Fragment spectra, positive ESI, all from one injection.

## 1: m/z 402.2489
99.0441 80 C5H7O2+
109.0648 42 C7H9O+
123.0804 30
125.0597 32 C7H9O2+
153.0910 30 C9H13O2+
165.0910 39 C10H13O2+
167.1068 57 C10H15O2+
183.1016 63 C10H15O3+
205.1223 58 C13H17O2+
209.1170 38 C12H17O3+
223.1328 60 C13H19O3+
251.1279 35
267.1591 79 C15H23O4+
331.1908 57 C20H27O4+
349.1637 52
349.2014 100 C20H29O5+
367.1733 30
367.2121 56 C20H31O6+
ID: Ion C20H36NO7+, likely [M+NH4]+ of C20H32O7; structure open. Observed at 5.7 min.

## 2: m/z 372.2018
95.0491 19 C6H7O+
99.0440 27 C5H7O2+
109.0648 21 C7H9O+
155.0704 17 C8H11O3+
165.0910 29 C10H13O2+
167.1067 25 C10H15O2+
183.1016 43 C10H15O3+
195.1015 31 C11H15O3+
209.1170 20 C12H17O3+
273.1487 18 C17H21O3+
277.1436 24 C16H21O4+
291.1591 17 C17H23O4+
301.1444 29 C18H21O4+
319.1550 73 C18H23O5+
319.1913 25
337.1651 100 C18H25O6+
337.2023 18
355.1768 30
ID: Ion C18H30NO7+, likely [M+NH4]+ of C18H26O7; structure open. Observed at 5.7 min.

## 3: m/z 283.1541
93.0699 37 C7H9+
95.0491 36 C6H7O+
99.0440 99 C5H7O2+
107.0855 34 C8H11+
109.0648 47 C7H9O+
111.0804 37 C7H11O+
123.0804 34
125.0597 40 C7H9O2+
139.0753 29 C8H11O2+
149.0961 30
159.1169 30 C12H15+
165.0910 51 C10H13O2+
183.1018 47 C10H15O3+
187.1118 34 C13H15O+
205.1223 57 C13H17O2+
223.1329 42 C13H19O3+
247.1337 72 C15H19O3+
265.1444 100 C15H21O4+
ID: Ion formula C15H23O5+; adduct and structure open. Observed at 5.7 min.

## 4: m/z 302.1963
99.0440 27 C5H7O2+
107.0855 16 C8H11+
111.0804 11 C7H11O+
121.1012 7
123.0804 14
125.0597 8 C7H9O2+
139.0753 15 C8H11O2+
157.0860 7 C8H13O3+
171.1168 10 C13H15+
189.1274 14 C13H17O+
191.1066 21 C12H15O2+
207.1380 10 C13H19O2+
213.1275 9 C15H17O+
231.1380 30 C15H19O2+
249.1485 100 C15H21O3+
267.1242 7
267.1591 87 C15H23O4+
285.1332 14
ID: Ion formula C15H28NO5+; adduct and structure open. Observed at 5.7 min.

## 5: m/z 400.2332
95.0491 39 C6H7O+
99.0441 71 C5H7O2+
109.0648 40 C7H9O+
123.0804 33
125.0597 52 C7H9O2+
139.0753 28 C8H11O2+
149.0962 26
153.0910 28 C9H13O2+
165.0911 73 C10H13O2+
167.1068 31 C10H15O2+
174.1853 46 C10H24NO+
181.0860 34 C10H13O3+
183.1017 100 C10H15O3+
329.1756 45 C20H25O4+
347.1486 28
347.1864 85 C20H27O5+
365.1588 38
365.1973 76
ID: Ion formula C20H34NO7+; adduct and structure open. Observed at 5.7 min.

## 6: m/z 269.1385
89.0598 26 C4H9O2+
97.0648 20 C6H9O+
99.0441 17 C5H7O2+
101.0597 29 C5H9O2+
111.0804 25 C7H11O+
123.0805 15
125.0597 100 C7H9O2+
127.0753 27 C7H11O2+
139.0753 30 C8H11O2+
191.1066 18 C12H15O2+
205.1223 18 C13H17O2+
209.1172 30 C12H17O3+
233.1173 20 C14H17O3+
233.1536 17
251.1279 56 C14H19O4+
251.1638 13
252.1888 19
269.1383 25 C14H21O5+ precursor
ID: Ion formula C14H21O5+; adduct and structure open. Observed at 5.7 min.

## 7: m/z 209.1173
81.0700 7 C6H9+
83.0492 8 C5H7O+
93.0699 8 C7H9+
99.0440 14
105.0699 19 C8H9+
107.0855 12 C8H11+
109.0648 69 C7H9O+
119.0855 12 C9H11+
121.1011 6
135.1167 11 C10H15+
145.1012 76 C11H13+
147.1167 17
149.0961 12
151.0753 10
163.1117 69 C11H15O+
173.0961 10 C12H13O+
191.1065 100 C12H15O2+
209.1171 14 C12H17O3+ precursor
ID: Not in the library, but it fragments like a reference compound (CCC=Cc1oc(O)c2c1CCC=C2) offset by +18.0106 = +H2O. 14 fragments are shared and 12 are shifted. That gives C12H17O3+. The formula is firmer than the structure. Possibly an in-source product of scan 1. Observed at 5.8 min.

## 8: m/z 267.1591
85.0649 21 C5H9O+
99.0441 58 C5H7O2+
107.0855 30 C8H11+
109.0649 22 C7H9O+
123.0805 33
131.0856 21 C10H11+
145.1012 23 C11H13+
149.0962 27
171.1169 28 C13H15+
173.0962 47 C12H13O+
189.1275 45 C13H17O+
191.1067 64 C12H15O2+
207.1380 26 C13H19O2+
209.1173 22 C12H17O3+
213.1275 21 C15H17O+
231.1381 77 C15H19O2+
249.1487 100 C15H21O3+
267.1590 28 C15H23O4+ precursor
ID: Ion formula C15H23O4+; adduct and structure open. Possibly an in-source product of scan 4. Observed at 5.8 min.

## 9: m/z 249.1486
99.0441 18 C5H7O2+
107.0855 17 C8H11+
109.0648 14 C7H9O+
121.0648 13 C8H9O+
123.0804 12
131.0856 22 C10H11+
145.1012 27 C11H13+
149.0962 26
161.0962 12 C11H13O+
171.1169 20 C13H15+
173.0962 100 C12H13O+
189.0911 13 C12H13O2+
189.1274 30 C13H17O+
191.1066 34 C12H15O2+
203.1432 14 C14H19O+
213.1274 20 C15H17O+
231.1380 57 C15H19O2+
249.1491 44 C15H21O3+ precursor
ID: Ion formula C15H21O3+; adduct and structure open. Observed at 5.8 min.

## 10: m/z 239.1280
93.0699 11 C7H9+
95.0491 12 C6H7O+
95.0855 17 C7H11+
99.0440 24 C5H7O2+
109.0648 16 C7H9O+
111.0804 39 C7H11O+
123.0804 13
133.1011 16
147.1168 32 C11H15+
149.0961 14
161.0961 21 C11H13O+
175.1117 37 C12H15O+
179.1066 13 C11H15O2+
185.0960 16 C13H13O+
193.1223 26 C12H17O2+
203.1065 100 C13H15O2+
221.1173 46 C13H17O3+
239.1276 21 C13H19O4+ precursor
ID: Ion formula C13H19O4+; adduct and structure open. Observed at 5.8 min.

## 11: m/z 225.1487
93.0699 26 C7H9+
97.0648 25 C6H9O+
99.0441 76 C5H7O2+
111.0805 75 C7H11O+
119.0856 32 C9H11+
121.0648 28 C8H9O+
133.1012 26
139.0754 33 C8H11O2+
147.1169 30 C11H15+
149.0962 25
151.1118 55 C10H15O+
165.0911 58 C10H13O2+
165.1275 32 C11H17O+
179.1431 37 C12H19O+
189.1274 44 C13H17O+
207.1017 27
207.1380 100 C13H19O2+
225.1485 67 C13H21O3+ precursor
ID: Ion formula C13H21O3+; adduct and structure open. Observed at 5.8 min.

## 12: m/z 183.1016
81.0700 8 C6H9+
93.0699 12 C7H9+
95.0492 6 C6H7O+
95.0856 16 C7H11+
97.0649 12 C6H9O+
99.0441 100 C5H7O2+
109.0649 6 C7H9O+
109.1012 8 C8H13+
119.0856 10 C9H11+
123.0805 25
125.0597 24 C7H9O2+
127.0754 19 C7H11O2+
137.0961 24 C9H13O+
141.0910 11 C8H13O2+
147.0805 10 C10H11O+
155.1067 21 C9H15O2+
165.0911 29 C10H13O2+
183.1016 41 C10H15O3+ precursor
ID: Ion formula C10H15O3+; adduct and structure open. Possibly formed in the source. Observed at 5.8 min.

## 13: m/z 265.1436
99.0441 20 C5H7O2+
109.0649 24 C7H9O+
123.0805 14
143.0856 18 C11H11+
145.1013 28 C11H13+
151.0755 13 C9H11O2+
159.1170 32 C12H15+
161.0963 23 C11H13O+
177.1275 17 C12H17O+
183.1169 19 C14H15+
187.1118 19 C13H15O+
189.0911 17 C12H13O2+
201.1275 53 C14H17O+
205.1224 28 C13H17O2+
219.1382 25 C14H19O2+
229.1226 49 C15H17O2+
247.1331 100 C15H19O3+
265.1437 35 C15H21O4+ precursor
ID: Ion formula C15H21O4+; adduct and structure open. Observed at 5.8 min.

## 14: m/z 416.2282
95.0492 25 C6H7O+
99.0441 74 C5H7O2+
109.0649 20 C7H9O+
123.0804 15
125.0597 13 C7H9O2+
153.0911 24 C9H13O2+
165.0911 26 C10H13O2+
181.0860 13 C10H13O3+
183.1018 41 C10H15O3+
205.1224 17 C13H17O2+
229.1228 14
247.1331 24
265.1436 100 C15H21O4+
281.1383 15 C15H21O5+
283.1540 25 C15H23O5+
345.1703 15 C20H25O5+
363.1807 25 C20H27O6+
381.1917 30 C20H29O7+
ID: Ion C20H34NO8+, likely [M+NH4]+ of C20H30O8; structure open. Observed at 5.8 min.

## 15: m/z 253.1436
95.0855 45 C7H11+
99.0441 100 C5H7O2+
101.0597 36 C5H9O2+
107.0855 42 C8H11+
109.0648 64 C7H9O+
135.0804 56
137.0961 81 C9H13O+
153.0911 32 C9H13O2+
157.1013 32 C12H13+
159.0806 80 C11H11O+
159.1167 32 C12H15+
175.1118 95 C12H15O+
177.0911 33 C11H13O2+
189.1274 38 C13H17O+
193.1223 56 C12H17O2+
199.1118 36 C14H15O+
217.1225 76 C14H17O2+
235.1330 89 C14H19O3+
ID: Ion formula C14H21O4+; adduct and structure open. Observed at 5.8 min.

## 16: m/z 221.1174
99.0441 22 C5H7O2+
105.0699 19 C8H9+
109.0648 21 C7H9O+
119.0855 34 C9H11+
123.0804 45
135.0804 35
137.0961 18 C9H13O+
147.0804 18 C10H11O+
149.0962 29
161.0962 37 C11H13O+
163.0754 100 C10H11O2+
165.0911 22 C10H13O2+
175.1118 44 C12H15O+
177.0910 20 C11H13O2+
179.1066 26 C11H15O2+
183.1016 18 C10H15O3+
203.1066 61 C13H15O2+
221.1172 67 C13H17O3+ precursor
ID: Ion formula C13H17O3+; adduct and structure open. Observed at 5.8 min.

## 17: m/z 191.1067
81.0701 3
83.0493 6 C5H7O+
91.0542 3
93.0700 3
105.0700 22 C8H9+
109.0649 100 C7H9O+
117.0699 4 C9H9+
119.0856 10 C9H11+
121.0648 3
121.1012 9
130.0778 3
131.0856 4 C10H11+
145.1012 83 C11H13+
147.1169 12 C11H15+
149.0961 11
163.1118 9 C11H15O+
173.0962 11 C12H13O+
191.1067 72 C12H15O2+ precursor
ID: Ion formula C12H15O2+; adduct and structure open. Observed at 5.8 min.

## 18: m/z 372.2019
89.0598 25 C4H9O2+
99.0441 27 C5H7O2+
109.0649 22 C7H9O+
127.0754 24 C7H11O2+
149.0962 19
155.0703 29 C8H11O3+
165.0911 28 C10H13O2+
167.1067 35 C10H15O2+
183.1016 51 C10H15O3+
195.1016 19 C11H15O3+
209.1170 20 C12H17O3+
273.1487 19 C17H21O3+
277.1437 19 C16H21O4+
291.1591 20 C17H23O4+
301.1459 31
319.1566 63
337.1649 100 C18H25O6+
355.1765 21
ID: Ion C18H30NO7+, likely [M+NH4]+ of C18H26O7; structure open. Observed at 5.8 min.

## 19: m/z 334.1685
83.0493 8 C5H7O+
93.0699 4 C7H9+
95.0855 4 C7H11+
109.0648 14 C7H9O+
125.0597 14 C7H9O2+
133.1012 5
149.0961 5
165.0911 5 C10H13O2+
183.1016 7 C10H15O3+
189.1638 5 C14H21+
205.0682 7 C12H13OS+
253.1255 5 C14H21O2S+
263.1098 7 C15H19O2S+
271.1363 16 C14H23O3S+
281.1206 24 C15H21O3S+
299.1313 100 C15H23O4S+
317.1420 41 C15H25O5S+
334.1696 8 C15H28NO5S+ precursor
ID: Ion C15H28NO5S+, likely [M+NH4]+ of C15H24O5S; structure open. Observed at 5.8 min.

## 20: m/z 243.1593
87.0805 12 C5H11O+
99.0441 11 C5H7O2+
101.0597 45 C5H9O2+
111.0804 80 C7H11O+
119.0855 13 C9H11+
127.0753 23 C7H11O2+
129.0546 17 C6H9O3+
133.1012 11
139.0753 45 C8H11O2+
147.1168 14 C11H15+
151.1118 16 C10H15O+
161.1325 16 C12H17+
165.1274 10 C11H17O+
179.1430 51 C12H19O+
183.1017 11 C10H15O3+
189.1274 22 C13H17O+
207.1380 87 C13H19O2+
225.1485 100 C13H21O3+
ID: Ion C13H23O4+, likely [M+H]+ of C13H22O4; structure open. Observed at 5.8 min.

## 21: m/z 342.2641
81.0700 5 C6H9+
95.0855 12 C7H11+
105.0698 11 C8H9+
107.0855 18 C8H11+
113.0596 6 C6H9O2+
123.0804 26
125.0596 40 C7H9O2+
133.0647 11 C9H9O+
141.0545 9 C7H9O3+
141.0909 6 C8H13O2+
151.0753 100 C9H11O2+
156.1747 6 C10H22N+
167.1067 6 C10H15O2+
169.0859 33 C9H13O3+
174.1852 86 C10H24NO+
289.1435 6
307.1539 8
342.2639 88 C19H36NO4+ precursor
ID: Ion formula probably C19H36NO4+. Observed at 5.9 min.

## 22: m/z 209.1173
81.0700 8 C6H9+
83.0492 7 C5H7O+
93.0699 9 C7H9+
105.0699 17 C8H9+
107.0855 11 C8H11+
109.0648 62 C7H9O+
119.0855 10 C9H11+
121.1012 7
123.0804 20
135.1167 11 C10H15+
145.1012 69 C11H13+
147.1168 15
149.0961 9
151.0753 23
163.1117 63 C11H15O+
173.0961 9 C12H13O+
191.1066 100 C12H15O2+
209.1172 26 C12H17O3+ precursor
ID: Level 3: related to the [M+H]+ ion of a known compound, CCC=Cc1oc(O)c2c1CCC=C2, with +H2O (+18.0106 Da). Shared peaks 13, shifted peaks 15. That gives C12H17O3+. Treat the relationship as a lead only. May be an in-source fragment of scan 18. Observed at 5.9 min.

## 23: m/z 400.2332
95.0492 37 C6H7O+
99.0441 82 C5H7O2+
109.0648 43 C7H9O+
123.0804 34
125.0597 48 C7H9O2+
135.0804 28
139.0754 29 C8H11O2+
149.0962 25
151.0754 28 C9H11O2+
153.0911 26 C9H13O2+
165.0911 70 C10H13O2+
167.1067 33 C10H15O2+
174.1853 35 C10H24NO+
183.1017 97 C10H15O3+
329.1752 47 C20H25O4+
347.1860 100 C20H27O5+
365.1583 29
365.1968 86 C20H29O6+
ID: Ion formula C20H34NO7+; adduct and structure open. Observed at 5.9 min.

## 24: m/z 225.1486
97.0648 21 C6H9O+
99.0441 29 C5H7O2+
101.0597 20 C5H9O2+
111.0804 49 C7H11O+
119.0855 28 C9H11+
125.0597 23 C7H9O2+
139.0753 24 C8H11O2+
147.1168 34 C11H15+
149.0961 22
151.1117 31 C10H15O+
161.1325 23 C12H17+
165.0910 27 C10H13O2+
165.1274 29 C11H17O+
179.1430 32 C12H19O+
189.1274 39 C13H17O+
207.1025 20
207.1380 100 C13H19O2+
225.1484 60 C13H21O3+ precursor
ID: Ion formula C13H21O3+; adduct and structure open. May be an in-source fragment of scan 20. Observed at 5.9 min.

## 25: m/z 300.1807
93.0698 5 C7H9+
99.0440 36 C5H7O2+
101.0596 15 C5H9O2+
109.0647 7 C7H9O+
137.0960 13 C9H13O+
139.0752 6 C8H11O2+
165.0909 9 C10H13O2+
167.1066 6 C10H15O2+
183.1016 14 C10H15O3+
187.1115 9 C13H15O+
205.1222 31 C13H17O2+
207.1015 5 C12H15O3+
219.1379 6 C14H19O2+
223.1328 52 C13H19O3+
229.1222 10 C15H17O2+
247.1328 49 C15H19O3+
265.1433 100 C15H21O4+
283.1538 51 C15H23O5+
ID: Ion C15H26NO5+, likely [M+NH4]+ of C15H22O5; structure open. Observed at 5.9 min.

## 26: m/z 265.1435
93.0699 30 C7H9+
99.0441 37 C5H7O2+
109.0648 26 C7H9O+
123.0804 20
133.1012 22
143.0856 19 C11H11+
145.1012 29 C11H13+
147.0804 20 C10H11O+
159.1169 31 C12H15+
161.0961 28 C11H13O+
187.1118 30 C13H15O+
189.0910 25 C12H13O2+
201.1273 49 C14H17O+
205.1223 43 C13H17O2+
219.1380 30 C14H19O2+
229.1224 50 C15H17O2+
247.1330 100 C15H19O3+
265.1433 72 C15H21O4+ precursor
ID: Ion formula C15H21O4+; adduct and structure open. Observed at 5.9 min.

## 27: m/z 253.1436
95.0855 22 C7H11+
99.0440 54 C5H7O2+
107.0855 36 C8H11+
109.0648 71 C7H9O+
121.1011 25
125.0961 30 C8H13O+
131.0855 22 C10H11+
135.0804 31
153.0910 25 C9H13O2+
157.1012 24 C12H13+
159.0805 100 C11H11O+
167.1067 21 C10H15O2+
173.1325 25 C13H17+
175.1117 97 C12H15O+
189.1273 38 C13H17O+
199.1117 43 C14H15O+
217.1225 58 C14H17O2+
235.1329 67 C14H19O3+
ID: Ion formula C14H21O4+; adduct and structure open. Observed at 5.9 min.

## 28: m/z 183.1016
81.0700 17 C6H9+
93.0699 23 C7H9+
95.0855 33 C7H11+
97.0648 29 C6H9O+
99.0441 100 C5H7O2+
105.0699 12 C8H9+
109.1012 14 C8H13+
119.0855 21 C9H11+
123.0804 59
125.0597 48 C7H9O2+
127.0753 18 C7H11O2+
137.0961 46 C9H13O+
141.0910 12 C8H13O2+
147.0804 21 C10H11O+
151.0754 12 C9H11O2+
155.1066 22 C9H15O2+
165.0910 56 C10H13O2+
183.1017 46 C10H15O3+ precursor
ID: Ion formula C10H15O3+; adduct and structure open. Possibly formed in the source. Possibly an in-source product of scan 23. Observed at 5.9 min.

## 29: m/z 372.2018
99.0440 31 C5H7O2+
109.0648 52 C7H9O+
125.0597 22 C7H9O2+
149.0961 24
153.0910 22 C9H13O2+
165.0910 36 C10H13O2+
167.1066 37 C10H15O2+
183.1015 65 C10H15O3+
195.1015 29 C11H15O3+
209.1169 19 C12H17O3+
277.1432 24 C16H21O4+
291.1589 18 C17H23O4+
301.1431 36 C18H21O4+
319.1537 75 C18H23O5+
319.1904 37
337.1641 100 C18H25O6+
337.2013 26
355.1753 25 C18H27O7+
ID: Ion C18H30NO7+, likely [M+NH4]+ of C18H26O7; structure open. Observed at 5.9 min.

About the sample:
Source given for the study: environmental samples
MS platform: Q Exactive
Study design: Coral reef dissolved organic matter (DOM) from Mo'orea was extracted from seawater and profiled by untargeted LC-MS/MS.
Run details: material: seawater DOM (PPL extract); method: Q Exactive LC-MS/MS, PPL extract; setting: coral reef, Mo'orea
Study: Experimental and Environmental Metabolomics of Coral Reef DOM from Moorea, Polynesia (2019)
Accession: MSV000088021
